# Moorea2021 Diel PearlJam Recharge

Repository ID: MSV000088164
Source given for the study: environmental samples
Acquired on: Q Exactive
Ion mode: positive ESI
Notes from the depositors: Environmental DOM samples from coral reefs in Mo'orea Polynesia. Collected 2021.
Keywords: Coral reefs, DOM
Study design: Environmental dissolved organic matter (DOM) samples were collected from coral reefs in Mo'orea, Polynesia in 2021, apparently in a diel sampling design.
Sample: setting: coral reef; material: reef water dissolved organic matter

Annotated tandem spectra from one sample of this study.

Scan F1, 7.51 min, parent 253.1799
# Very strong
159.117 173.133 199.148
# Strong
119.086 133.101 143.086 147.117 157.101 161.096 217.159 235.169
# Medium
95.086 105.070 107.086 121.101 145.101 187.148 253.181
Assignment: Ion C15H25O3+, likely [M+H]+ of C15H24O3; structure open.
Peaks:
- m/z 253.181 C15H25O3+ (precursor)
- m/z 235.169 C15H23O2+ loss of H2O
- m/z 217.159 C15H21O+ loss of 2 H2O
- m/z 199.148 C15H19+ loss of 3 H2O
- m/z 187.148 C14H19+ loss of CH6O3
- m/z 173.133 C13H17+ loss of C2H8O3
- m/z 159.117 C12H15+ loss of C3H10O3
- m/z 157.101 C12H13+ loss of C3H12O3
- m/z 147.117 C11H15+
- m/z 133.101 C10H13+
- m/z 121.101 C9H13+
- m/z 119.086 C9H11+
- m/z 107.086 C8H11+
- m/z 105.070 C8H9+
- m/z 95.086 C7H11+

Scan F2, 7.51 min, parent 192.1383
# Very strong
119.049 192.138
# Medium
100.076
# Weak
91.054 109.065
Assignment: Best structure, with high confidence: DEET, CCN(CC)C(=O)c1cccc(C)c1 (C12H17NO, [M+H]+). Likely class: Benzene and substituted derivatives.
Ranked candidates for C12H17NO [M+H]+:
- DEET, CCN(CC)C(=O)c1cccc(C)c1: 0.94
- other: 0.06
Peaks:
- m/z 192.138 C12H18NO+ (precursor)
- m/z 119.049 C8H7O+ (*C(=O)c1cccc(C)c1)
- m/z 100.076 C5H10NO+ (*C(=O)N(CC)CC)

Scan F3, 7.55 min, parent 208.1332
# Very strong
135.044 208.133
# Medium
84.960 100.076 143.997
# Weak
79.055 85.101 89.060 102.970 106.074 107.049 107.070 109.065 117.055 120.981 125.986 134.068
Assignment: Composition C12H18NO2+; not identified further. Likely class: Benzene and substituted derivatives.
Peaks:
- m/z 208.133 C12H18NO2+ (precursor)
- m/z 135.044 C8H7O2+ loss of C4H11N
- m/z 100.076 C5H10NO+

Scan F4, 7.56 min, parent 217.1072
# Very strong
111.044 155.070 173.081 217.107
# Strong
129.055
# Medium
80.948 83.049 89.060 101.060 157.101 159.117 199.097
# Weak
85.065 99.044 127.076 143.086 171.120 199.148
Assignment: Composition C10H17O5+; not identified further.
Peaks:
- m/z 217.107 C10H17O5+ (precursor)
- m/z 199.097 C10H15O4+ loss of H2O
- m/z 173.081 C8H13O4+ loss of C2H4O
- m/z 155.070 C8H11O3+ loss of C2H6O2
- m/z 129.055 C6H9O3+ loss of C4H8O2
- m/z 127.076 C7H11O2+ loss of C3H6O3
- m/z 111.044 C6H7O2+
- m/z 101.060 C5H9O2+
- m/z 99.044 C5H7O2+
- m/z 89.060 C4H9O2+
- m/z 85.065 C5H9O+
- m/z 83.049 C5H7O+

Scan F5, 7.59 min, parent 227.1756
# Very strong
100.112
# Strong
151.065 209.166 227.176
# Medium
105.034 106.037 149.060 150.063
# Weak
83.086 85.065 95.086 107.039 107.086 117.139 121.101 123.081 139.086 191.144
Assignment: Composition C12H23N2O2+; not identified further.
Peaks:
- m/z 227.176 C12H23N2O2+ (precursor)
- m/z 209.166 C12H21N2O+ loss of H2O
- m/z 105.034 C7H5O+
- m/z 100.112 C6H14N+
- m/z 83.086 C6H11+

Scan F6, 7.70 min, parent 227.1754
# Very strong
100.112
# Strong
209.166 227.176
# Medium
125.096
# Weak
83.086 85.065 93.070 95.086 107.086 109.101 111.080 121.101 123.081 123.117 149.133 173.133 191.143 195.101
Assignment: Composition C12H23N2O2+; not identified further.
Peaks:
- m/z 227.176 C12H23N2O2+ (precursor)
- m/z 209.166 C12H21N2O+ loss of H2O
- m/z 125.096 C8H13O+
- m/z 100.112 C6H14N+
- m/z 83.086 C6H11+

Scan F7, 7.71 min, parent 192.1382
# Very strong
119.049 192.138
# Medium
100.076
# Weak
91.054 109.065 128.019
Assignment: Best structure, with high confidence: DEET, CCN(CC)C(=O)c1cccc(C)c1 (C12H17NO, [M+H]+). Likely class: Benzene and substituted derivatives.
Ranked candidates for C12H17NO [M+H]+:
- DEET, CCN(CC)C(=O)c1cccc(C)c1: 0.94
- other: 0.06
Peaks:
- m/z 192.138 C12H18NO+ (precursor)
- m/z 119.049 C8H7O+ (*C(=O)c1cccc(C)c1)
- m/z 100.076 C5H10NO+ (*C(=O)N(CC)CC)

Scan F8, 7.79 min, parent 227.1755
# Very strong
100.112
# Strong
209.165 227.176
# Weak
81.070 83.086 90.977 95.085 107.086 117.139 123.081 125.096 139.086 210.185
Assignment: Composition C12H23N2O2+; not identified further.
Peaks:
- m/z 227.176 C12H23N2O2+ (precursor)
- m/z 209.165 C12H21N2O+ loss of H2O
- m/z 100.112 C6H14N+
- m/z 83.086 C6H11+

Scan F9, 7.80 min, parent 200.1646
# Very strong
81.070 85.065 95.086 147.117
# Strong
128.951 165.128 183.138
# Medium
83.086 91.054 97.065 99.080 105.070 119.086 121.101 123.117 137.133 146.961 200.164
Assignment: Composition C11H22NO2+; not identified further.
Peaks:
- m/z 200.164 C11H22NO2+ (precursor)
- m/z 183.138 C11H19O2+ loss of NH3
- m/z 165.128 C11H17O+ loss of H2O + NH3
- m/z 147.117 C11H15+ loss of 2 H2O + NH3
- m/z 137.133 C10H17+ loss of CH5NO2
- m/z 123.117 C9H15+ loss of C2H7NO2
- m/z 121.101 C9H13+ loss of C2H9NO2
- m/z 119.086 C9H11+ loss of C2H11NO2
- m/z 105.070 C8H9+ loss of C3H13NO2
- m/z 99.080 C6H11O+
- m/z 97.065 C6H9O+
- m/z 95.086 C7H11+
- m/z 91.054 C7H7+
- m/z 85.065 C5H9O+
- m/z 83.086 C6H11+
- m/z 81.070 C6H9+

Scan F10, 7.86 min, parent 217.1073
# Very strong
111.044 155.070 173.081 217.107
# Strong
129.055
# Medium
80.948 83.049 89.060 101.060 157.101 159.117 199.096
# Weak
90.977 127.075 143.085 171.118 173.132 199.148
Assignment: Composition C10H17O5+; not identified further.
Peaks:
- m/z 217.107 C10H17O5+ (precursor)
- m/z 199.096 C10H15O4+ loss of H2O
- m/z 173.081 C8H13O4+ loss of C2H4O
- m/z 155.070 C8H11O3+ loss of C2H6O2
- m/z 129.055 C6H9O3+ loss of C4H8O2
- m/z 127.075 C7H11O2+ loss of C3H6O3
- m/z 111.044 C6H7O2+
- m/z 101.060 C5H9O2+
- m/z 89.060 C4H9O2+
- m/z 83.049 C5H7O+

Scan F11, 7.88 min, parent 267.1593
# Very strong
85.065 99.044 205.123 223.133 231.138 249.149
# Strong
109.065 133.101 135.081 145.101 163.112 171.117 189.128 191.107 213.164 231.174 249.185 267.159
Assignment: Composition C15H23O4+; not identified further.
Peaks:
- m/z 267.159 C15H23O4+ (precursor)
- m/z 249.149 C15H21O3+ loss of H2O
- m/z 231.138 C15H19O2+ loss of 2 H2O
- m/z 223.133 C13H19O3+ loss of C2H4O
- m/z 205.123 C13H17O2+ loss of C2H6O2
- m/z 191.107 C12H15O2+ loss of C3H8O2
- m/z 189.128 C13H17O+ loss of C2H6O3
- m/z 171.117 C13H15+ loss of C2H8O4
- m/z 163.112 C11H15O+
- m/z 145.101 C11H13+
- m/z 135.081 C9H11O+
- m/z 133.101 C10H13+
- m/z 109.065 C7H9O+
- m/z 99.044 C5H7O2+
- m/z 85.065 C5H9O+

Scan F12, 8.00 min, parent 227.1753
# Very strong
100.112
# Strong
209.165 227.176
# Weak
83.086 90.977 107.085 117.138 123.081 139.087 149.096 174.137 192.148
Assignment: Composition C12H23N2O2+; not identified further.
Peaks:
- m/z 227.176 C12H23N2O2+ (precursor)
- m/z 209.165 C12H21N2O+ loss of H2O
- m/z 100.112 C6H14N+
- m/z 83.086 C6H11+
